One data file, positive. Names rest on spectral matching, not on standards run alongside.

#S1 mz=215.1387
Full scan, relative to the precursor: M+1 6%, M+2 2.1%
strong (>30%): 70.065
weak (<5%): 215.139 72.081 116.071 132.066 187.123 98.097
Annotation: The ion is C10H19N2O3+. Possibly formed in the source. Estimated probability 1.00. Observed at 14.5 min. Collision energy 50.
Assigned peaks: 215.139: C10H19N2O3+ precursor | 70.065: C4H8N+

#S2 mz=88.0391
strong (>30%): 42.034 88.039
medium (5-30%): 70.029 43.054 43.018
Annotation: The ion is C3H6NO2+. Possibly formed in the source. Estimated probability 1.00. Observed at 14.5 min. Collision energy 50.
Assigned peaks: 88.039: C3H6NO2+ precursor | 70.029: C3H4NO+ (loss of H2O) | 43.018: C2H3O+ (loss of CH3NO) | 42.034: C2H4N+ (loss of CH2O2)

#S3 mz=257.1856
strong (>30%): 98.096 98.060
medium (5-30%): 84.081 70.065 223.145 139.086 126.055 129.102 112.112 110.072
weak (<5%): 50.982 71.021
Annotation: The ion is C13H25N2O3+. Estimated probability 0.97. Observed at 14.5 min. Collision energy 50.
Assigned peaks: 223.145: C12H19N2O2+ (loss of CH6O) | 139.086: C7H11N2O+ | 129.102: C6H13N2O+ | 126.055: C6H8NO2+ | 112.112: C7H14N+ | 98.096: C6H12N+ | 98.060: C5H8NO+ | 84.081: C5H10N+ | 70.065: C4H8N+

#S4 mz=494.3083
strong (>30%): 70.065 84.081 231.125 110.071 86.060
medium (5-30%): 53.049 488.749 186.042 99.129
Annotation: Likely formula C23H39N7O5 ([M+H]+, ion C23H40N7O5+). Estimated probability 0.95. Observed at 14.5 min. Collision energy 50.
Assigned peaks: 186.042: C10H6N2O2+• | 110.071: C5H8N3+ | 86.060: C4H8NO+ | 84.081: C5H10N+ | 70.065: C4H8N+
Possible structures for C23H39N7O5 [M+H]+ (probability): CCC(C)C(NC(=O)C1CCCN1C(=O)C(Cc1cnc[nH]1)NC(=O)C(N)CCCCN)C(=O)O (in silico): 0.06 | CC(C)CC(NC(=O)C1CCCN1C(=O)C(Cc1cnc[nH]1)NC(=O)C(N)CCCCN)C(=O)O (in silico): 0.06 | none of these: 0.88

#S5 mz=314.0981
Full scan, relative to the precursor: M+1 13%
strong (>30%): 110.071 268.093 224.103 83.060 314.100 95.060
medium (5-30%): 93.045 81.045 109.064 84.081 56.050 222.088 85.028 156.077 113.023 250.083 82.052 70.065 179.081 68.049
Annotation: Likely formula C12H15N3O7 ([M+H]+, ion C12H16N3O7+). Estimated probability 0.81. Observed at 14.5 min. Collision energy 50.
Assigned peaks: 314.100: C12H16N3O7+ precursor | 268.093: C11H14N3O5+ (loss of CH2O2) | 250.083: C11H12N3O4+ (loss of CH2O2 + H2O) | 224.103: C10H14N3O3+ (loss of C2H2O4) | 179.081: C9H11N2O2+ | 156.077: C6H10N3O2+ | 113.023: C5H5O3+ | 110.071: C5H8N3+ | 109.064: C5H7N3+• | 95.060: C5H7N2+ | 93.045: C5H5N2+ | 85.028: C4H5O2+ | 84.081: C5H10N+ | 83.060: C4H7N2+ | 81.045: C4H5N2+ | 70.065: C4H8N+ | 68.049: C4H6N+ | 56.050: C3H6N+

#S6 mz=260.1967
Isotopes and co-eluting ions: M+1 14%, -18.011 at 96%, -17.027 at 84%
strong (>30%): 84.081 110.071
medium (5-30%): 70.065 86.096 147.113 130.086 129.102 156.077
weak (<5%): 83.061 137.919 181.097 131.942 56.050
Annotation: Likely formula C12H25N3O3 ([M+H]+, ion C12H26N3O3+). Estimated probability 0.95. Observed at 14.5 min. Collision energy 50.
Assigned peaks: 147.113: C6H15N2O2+ | 130.086: C6H12NO2+ | 129.102: C6H13N2O+ | 110.071: C5H8N3+ | 86.096: C5H12N+ | 84.081: C5H10N+ | 83.061: C4H7N2+ | 70.065: C4H8N+

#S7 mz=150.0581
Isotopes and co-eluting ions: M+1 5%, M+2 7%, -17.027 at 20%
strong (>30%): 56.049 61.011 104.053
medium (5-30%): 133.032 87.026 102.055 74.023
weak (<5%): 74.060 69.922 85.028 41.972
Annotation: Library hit: Methionine; C5H11NO2S; [M+H]+; CSCCC(N)C(=O)O. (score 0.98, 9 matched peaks). Observed at 14.5 min. Collision energy 50.
Assigned peaks: 133.032: C5H9O2S+ (loss of NH3) | 104.053: C4H10NS+ (loss of CH2O2) | 102.055: C4H8NO2+ (loss of CH4S) | 87.026: C4H7S+ (loss of CH5NO2) | 85.028: C4H5O2+ (loss of CH7NS) | 74.060: C3H8NO+ (loss of C2H4OS) | 74.023: C2H4NO2+ (loss of C3H8S) | 61.011: C2H5S+ (loss of C3H7NO2) | 56.049: C3H6N+ (loss of C2H6O2S)

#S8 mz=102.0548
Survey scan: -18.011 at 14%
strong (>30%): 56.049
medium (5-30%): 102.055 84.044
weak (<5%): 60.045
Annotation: The ion is C4H8NO2+. Possibly formed in the source. Estimated probability 1.00. Observed at 14.5 min. Collision energy 50.
Assigned peaks: 102.055: C4H8NO2+ precursor | 84.044: C4H6NO+ (loss of H2O) | 56.049: C3H6N+ (loss of CH2O2)

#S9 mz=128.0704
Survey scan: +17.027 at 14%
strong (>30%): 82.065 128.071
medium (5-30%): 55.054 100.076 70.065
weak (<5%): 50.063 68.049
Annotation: The ion is C6H10NO2+. Estimated probability 1.00. Observed at 14.5 min. Collision energy 50.
Assigned peaks: 128.071: C6H10NO2+ precursor | 100.076: C5H10NO+ (loss of CO) | 82.065: C5H8N+ (loss of CH2O2) | 70.065: C4H8N+ (loss of C2H2O2) | 55.054: C4H7+ (loss of C2H3NO2)

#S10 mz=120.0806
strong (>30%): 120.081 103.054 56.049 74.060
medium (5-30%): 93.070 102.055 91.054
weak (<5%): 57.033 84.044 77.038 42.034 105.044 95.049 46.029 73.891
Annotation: The ion is C8H10N+. Possibly formed in the source. Estimated probability 1.00. Observed at 14.5 min. Collision energy 50.
Assigned peaks: 120.081: C8H10N+ precursor | 103.054: C8H7+ (loss of NH3) | 93.070: C7H9+ (loss of HCN) | 91.054: C7H7+ (loss of CH3N) | 77.038: C6H5+ (loss of C2H5N) | 56.049: C3H6N+ (loss of C5H4)

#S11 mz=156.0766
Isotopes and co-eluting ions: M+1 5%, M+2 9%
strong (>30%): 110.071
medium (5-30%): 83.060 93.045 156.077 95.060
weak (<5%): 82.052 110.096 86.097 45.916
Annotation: histidine, C6H9N3O2, [M+H]+, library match (level 2). SMILES NC(Cc1cnc[nH]1)C(=O)O. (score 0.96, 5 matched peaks). Observed at 14.5 min. Collision energy 50.
Assigned peaks: 156.077: C6H10N3O2+ precursor | 110.071: C5H8N3+ histidine immonium | 95.060: C5H7N2+ (loss of CH3NO2) | 93.045: C5H5N2+ (loss of CH5NO2) | 83.060: C4H7N2+ (loss of C2H3NO2)

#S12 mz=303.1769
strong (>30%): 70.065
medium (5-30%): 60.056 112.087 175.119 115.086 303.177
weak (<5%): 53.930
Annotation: The ion is C11H23N6O4+. Estimated probability 0.99. Observed at 14.5 min. Collision energy 50.
Assigned peaks: 303.177: C11H23N6O4+ precursor | 175.119: C6H15N4O2+ | 115.086: C5H11N2O+ | 112.087: C5H10N3+ | 70.065: C4H8N+

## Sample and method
Organism: Escherichia coli
MS platform: Thermo Orbitrap Exploris 240
Treatment: untreated growth control
Material: culture supernatant
Time: 0 h
Strain: clinical isolate
Data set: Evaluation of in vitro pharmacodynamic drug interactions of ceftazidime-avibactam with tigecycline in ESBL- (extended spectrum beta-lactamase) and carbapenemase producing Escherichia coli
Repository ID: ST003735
